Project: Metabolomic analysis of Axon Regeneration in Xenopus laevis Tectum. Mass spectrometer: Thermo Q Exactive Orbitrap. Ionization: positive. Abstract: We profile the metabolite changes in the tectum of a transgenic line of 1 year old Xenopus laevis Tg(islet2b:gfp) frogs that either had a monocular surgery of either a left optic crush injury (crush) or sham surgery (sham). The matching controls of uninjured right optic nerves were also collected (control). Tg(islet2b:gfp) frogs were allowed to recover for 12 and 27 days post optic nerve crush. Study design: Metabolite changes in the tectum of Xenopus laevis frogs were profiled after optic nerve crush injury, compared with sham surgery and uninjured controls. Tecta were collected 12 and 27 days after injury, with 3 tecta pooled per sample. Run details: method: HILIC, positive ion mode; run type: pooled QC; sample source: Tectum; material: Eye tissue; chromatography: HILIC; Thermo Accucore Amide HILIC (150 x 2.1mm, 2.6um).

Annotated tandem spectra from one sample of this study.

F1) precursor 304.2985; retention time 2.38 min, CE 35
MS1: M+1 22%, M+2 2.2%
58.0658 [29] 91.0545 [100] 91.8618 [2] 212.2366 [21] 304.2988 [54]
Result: Benzododecinium, CCCCCCCCCCCC[N+](C)(C)Cc1ccccc1 or a close isomer (C21H38N, [M]+). Likely class: Benzene and substituted derivatives.
Possible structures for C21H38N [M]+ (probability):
- Benzododecinium, CCCCCCCCCCCC[N+](C)(C)Cc1ccccc1 97%
- none of these 3%

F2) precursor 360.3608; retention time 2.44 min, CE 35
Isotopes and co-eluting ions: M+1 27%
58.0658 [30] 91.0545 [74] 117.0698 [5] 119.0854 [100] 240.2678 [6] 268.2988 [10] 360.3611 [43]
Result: C25H46N+; most likely C25H46N as [M]+. No structure assigned. Likely class: Benzene and substituted derivatives.
Possible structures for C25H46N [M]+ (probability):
- (4-ethylphenyl)methyl-dimethyl-tetradecylazanium, CCCCCCCCCCCCCC[N+](C)(C)Cc1ccc(CC)cc1 49%
- Cetalkonium, CCCCCCCCCCCCCCCC[N+](C)(C)Cc1ccccc1 13%
- none of these 38%

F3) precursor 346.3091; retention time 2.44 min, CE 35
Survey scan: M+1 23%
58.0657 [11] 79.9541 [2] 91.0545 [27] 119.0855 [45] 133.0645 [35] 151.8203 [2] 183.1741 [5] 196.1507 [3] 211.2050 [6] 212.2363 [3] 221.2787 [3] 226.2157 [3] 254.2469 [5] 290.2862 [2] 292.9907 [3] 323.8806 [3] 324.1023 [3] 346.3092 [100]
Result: The ion is C23H40NO+. Likely class: Benzene and substituted derivatives.
Possible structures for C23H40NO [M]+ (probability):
- CCCCCCCCCCCC(=O)CC[N+](C)(C)Cc1ccccc1 (in silico) 19%
- none of these 81%

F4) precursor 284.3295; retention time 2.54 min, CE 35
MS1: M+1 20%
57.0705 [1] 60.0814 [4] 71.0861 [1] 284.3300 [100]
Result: C19H42N+; most likely C19H42N as [M]+. No structure assigned. Likely class: Organonitrogen compounds.
Possible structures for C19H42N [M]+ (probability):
- cetrimonium, CCCCCCCCCCCCCCCC[N+](C)(C)C 14%
- none of these 86%

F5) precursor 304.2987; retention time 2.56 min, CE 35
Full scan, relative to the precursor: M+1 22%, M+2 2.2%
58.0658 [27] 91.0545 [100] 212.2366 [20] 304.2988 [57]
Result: Benzododecinium, CCCCCCCCCCCC[N+](C)(C)Cc1ccccc1 or a close isomer (C21H38N, [M]+). Likely class: Benzene and substituted derivatives.
Possible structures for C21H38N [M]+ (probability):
- Benzododecinium, CCCCCCCCCCCC[N+](C)(C)Cc1ccccc1 97%
- none of these 3%

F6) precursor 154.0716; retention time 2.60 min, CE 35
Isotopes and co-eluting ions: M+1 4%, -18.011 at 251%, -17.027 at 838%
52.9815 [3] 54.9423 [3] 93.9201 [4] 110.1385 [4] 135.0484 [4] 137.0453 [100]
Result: C5H8N5O+; most likely C5H7N5O as [M+H]+. No structure assigned.
Possible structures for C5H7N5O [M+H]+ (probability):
- Hydracarbazine, NNc1ccc(C(N)=O)nn1 42%
- none of these 58%

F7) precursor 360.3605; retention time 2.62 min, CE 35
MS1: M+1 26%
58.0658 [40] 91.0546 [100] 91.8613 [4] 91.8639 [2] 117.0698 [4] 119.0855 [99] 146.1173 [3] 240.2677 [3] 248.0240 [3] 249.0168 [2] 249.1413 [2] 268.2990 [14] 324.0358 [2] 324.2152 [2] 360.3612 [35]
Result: C25H46N+; most likely C25H46N as [M]+. No structure assigned. Likely class: Benzene and substituted derivatives.
Possible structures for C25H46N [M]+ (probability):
- (4-ethylphenyl)methyl-dimethyl-tetradecylazanium, CCCCCCCCCCCCCC[N+](C)(C)Cc1ccc(CC)cc1 49%
- Cetalkonium, CCCCCCCCCCCCCCCC[N+](C)(C)Cc1ccccc1 13%
- none of these 38%

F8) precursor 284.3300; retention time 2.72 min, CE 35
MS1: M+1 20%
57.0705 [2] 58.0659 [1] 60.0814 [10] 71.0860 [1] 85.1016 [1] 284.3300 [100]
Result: C19H42N+; most likely C19H42N as [M]+. No structure assigned. Likely class: Organonitrogen compounds.
Possible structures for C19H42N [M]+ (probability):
- cetrimonium, CCCCCCCCCCCCCCCC[N+](C)(C)C 14%
- none of these 86%

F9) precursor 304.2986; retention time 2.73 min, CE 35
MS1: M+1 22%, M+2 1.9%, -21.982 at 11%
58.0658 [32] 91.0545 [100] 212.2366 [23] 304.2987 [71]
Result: Benzododecinium, CCCCCCCCCCCC[N+](C)(C)Cc1ccccc1 or a close isomer (C21H38N, [M]+). Likely class: Benzene and substituted derivatives.
Possible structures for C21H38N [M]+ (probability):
- Benzododecinium, CCCCCCCCCCCC[N+](C)(C)Cc1ccccc1 97%
- none of these 3%

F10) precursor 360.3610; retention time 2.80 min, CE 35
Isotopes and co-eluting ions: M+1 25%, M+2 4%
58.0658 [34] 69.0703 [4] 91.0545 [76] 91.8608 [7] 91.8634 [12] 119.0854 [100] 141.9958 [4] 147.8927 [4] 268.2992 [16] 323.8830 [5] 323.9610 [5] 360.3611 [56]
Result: C25H46N+; most likely C25H46N as [M]+. No structure assigned. Likely class: Benzene and substituted derivatives.
Possible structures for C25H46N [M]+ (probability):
- (4-ethylphenyl)methyl-dimethyl-tetradecylazanium, CCCCCCCCCCCCCC[N+](C)(C)Cc1ccc(CC)cc1 49%
- Cetalkonium, CCCCCCCCCCCCCCCC[N+](C)(C)Cc1ccccc1 13%
- none of these 38%

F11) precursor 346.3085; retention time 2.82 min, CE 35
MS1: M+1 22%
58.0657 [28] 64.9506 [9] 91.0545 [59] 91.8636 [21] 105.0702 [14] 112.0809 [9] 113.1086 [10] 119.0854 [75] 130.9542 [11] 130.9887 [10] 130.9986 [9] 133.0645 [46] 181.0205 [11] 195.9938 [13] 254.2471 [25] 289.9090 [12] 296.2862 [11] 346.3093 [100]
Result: The ion is C23H40NO+.
Possible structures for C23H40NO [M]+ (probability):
- CCCCCCCCCCCC(=O)CC[N+](C)(C)Cc1ccccc1 (in silico) 19%
- none of these 81%

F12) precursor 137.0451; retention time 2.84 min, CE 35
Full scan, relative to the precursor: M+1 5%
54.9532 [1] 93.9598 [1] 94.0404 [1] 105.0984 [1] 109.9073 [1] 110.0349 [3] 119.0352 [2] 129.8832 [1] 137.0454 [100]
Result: C5H5N4O+; most likely C5H4N4O as [M+H]+. No structure assigned.
Possible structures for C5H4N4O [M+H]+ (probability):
- Hypoxanthine, Oc1ncnc2nc[nH]c12 33%
- Allopurinol, Oc1ncnc2n[nH]cc12 11%
- 3-hydroxyimidazo[4,5-b]pyrazine, On1cnc2nccnc21 3%
- none of these 53%

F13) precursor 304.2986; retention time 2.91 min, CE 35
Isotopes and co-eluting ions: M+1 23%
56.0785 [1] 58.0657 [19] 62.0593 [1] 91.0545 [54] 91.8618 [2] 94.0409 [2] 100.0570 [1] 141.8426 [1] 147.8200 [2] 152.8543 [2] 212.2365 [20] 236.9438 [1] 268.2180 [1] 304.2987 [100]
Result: Benzododecinium, CCCCCCCCCCCC[N+](C)(C)Cc1ccccc1 or a close isomer (C21H38N, [M]+). Likely class: Benzene and substituted derivatives.
Possible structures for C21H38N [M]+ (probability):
- Benzododecinium, CCCCCCCCCCCC[N+](C)(C)Cc1ccccc1 96%
- none of these 4%

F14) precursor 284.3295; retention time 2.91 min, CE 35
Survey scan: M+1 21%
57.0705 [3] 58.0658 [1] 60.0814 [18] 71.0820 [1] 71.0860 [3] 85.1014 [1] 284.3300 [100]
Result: C19H42N+; most likely C19H42N as [M]+. No structure assigned. Likely class: Organonitrogen compounds.
Possible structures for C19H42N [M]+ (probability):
- cetrimonium, CCCCCCCCCCCCCCCC[N+](C)(C)C 14%
- none of these 86%

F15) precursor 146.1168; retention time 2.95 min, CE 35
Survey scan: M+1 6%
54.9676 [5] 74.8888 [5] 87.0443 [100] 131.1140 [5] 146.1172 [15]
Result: The ion is C7H16NO2+.

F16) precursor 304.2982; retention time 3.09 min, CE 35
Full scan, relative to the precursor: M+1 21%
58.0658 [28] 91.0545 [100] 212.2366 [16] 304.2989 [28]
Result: Benzododecinium, CCCCCCCCCCCC[N+](C)(C)Cc1ccccc1 or a close isomer (C21H38N, [M]+). Likely class: Benzene and substituted derivatives.
Possible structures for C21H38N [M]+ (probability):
- Benzododecinium, CCCCCCCCCCCC[N+](C)(C)Cc1ccccc1 97%
- none of these 3%

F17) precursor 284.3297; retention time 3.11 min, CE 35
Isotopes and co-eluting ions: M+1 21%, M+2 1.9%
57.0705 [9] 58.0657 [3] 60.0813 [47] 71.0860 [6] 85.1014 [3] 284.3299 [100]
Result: C19H42N+; most likely C19H42N as [M]+. No structure assigned. Likely class: Organonitrogen compounds.
Possible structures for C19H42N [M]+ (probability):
- cetrimonium, CCCCCCCCCCCCCCCC[N+](C)(C)C 14%
- none of these 86%

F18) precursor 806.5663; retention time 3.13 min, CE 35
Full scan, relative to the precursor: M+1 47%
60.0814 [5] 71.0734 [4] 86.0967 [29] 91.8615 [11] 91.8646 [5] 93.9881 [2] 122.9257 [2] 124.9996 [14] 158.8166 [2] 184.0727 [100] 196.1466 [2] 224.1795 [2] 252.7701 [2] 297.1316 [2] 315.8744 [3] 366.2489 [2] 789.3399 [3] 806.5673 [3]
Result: phosphatidylcholine; PC 38:6; C46H80NO8P; [M+H]+.

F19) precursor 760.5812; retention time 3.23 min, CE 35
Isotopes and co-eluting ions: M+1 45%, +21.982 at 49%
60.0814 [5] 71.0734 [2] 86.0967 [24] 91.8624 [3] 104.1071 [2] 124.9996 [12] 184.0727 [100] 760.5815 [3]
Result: Level 3: PC 34:1 | C42H82NO8P | [M+H]+. Only the total of carbons and double bonds is known.

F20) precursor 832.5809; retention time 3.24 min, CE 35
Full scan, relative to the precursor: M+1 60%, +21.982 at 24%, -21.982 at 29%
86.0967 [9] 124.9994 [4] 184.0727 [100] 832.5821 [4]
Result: C48H83NO8P+; most likely C48H82NO8P as [M+H]+. No structure assigned. Likely class: Glycerophospholipids.
